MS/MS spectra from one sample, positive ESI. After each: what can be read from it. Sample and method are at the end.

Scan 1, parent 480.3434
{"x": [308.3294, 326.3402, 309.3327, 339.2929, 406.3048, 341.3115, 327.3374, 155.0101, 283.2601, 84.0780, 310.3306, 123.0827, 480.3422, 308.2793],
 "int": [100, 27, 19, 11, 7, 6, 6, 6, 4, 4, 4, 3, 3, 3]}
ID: Composition C24H51NO6P+; not identified further. Confidence 0.97. It comes off at 7.9 min.
Assigned peaks: 480.3422 C24H51NO6P+ precursor; 326.3402 C21H44NO+ loss of C3H7O5P; 308.3294 C21H42N+ loss of C3H9O6P; 155.0101 C3H8O5P+

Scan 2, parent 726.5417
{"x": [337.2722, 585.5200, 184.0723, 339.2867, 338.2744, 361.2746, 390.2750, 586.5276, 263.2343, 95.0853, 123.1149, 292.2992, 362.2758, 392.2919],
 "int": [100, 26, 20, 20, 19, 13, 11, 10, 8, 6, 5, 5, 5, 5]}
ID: Composition C41H77NO7P+; not identified further. Confidence 0.99. It comes off at 8.0 min.
Assigned peaks: 586.5276 C35H73NO3P+ loss of C6H4O4; 585.5200 C39H69O3+ loss of C2H8NO4P; 390.2750 C20H41NO4P+; 361.2746 C26H35N+•; 339.2867 C21H39O3+; 337.2722 C21H37O3+; 292.2992 C20H38N+; 95.0853 C7H11+

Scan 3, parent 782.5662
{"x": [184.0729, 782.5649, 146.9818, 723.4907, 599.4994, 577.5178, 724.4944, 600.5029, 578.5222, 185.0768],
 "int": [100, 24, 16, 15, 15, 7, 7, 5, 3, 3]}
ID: Composition C42H82NNaO8P+; not identified further. Confidence 0.97. It comes off at 8.2 min.
Assigned peaks: 782.5649 C42H82NNaO8P+ precursor; 723.4907 C39H73NaO8P+ loss of C3H9N; 577.5178 C37H69O4+; 146.9818 C2H5NaO4P+

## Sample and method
Source: Homo sapiens
Acquired on: maXis
Material: sputum
Clinical group: cystic fibrosis
Extract: ethyl acetate and methanol
Method: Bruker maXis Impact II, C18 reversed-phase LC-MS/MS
Project: Longitudinal CF Sputum Samples
Tags: Cystic Fibrosis
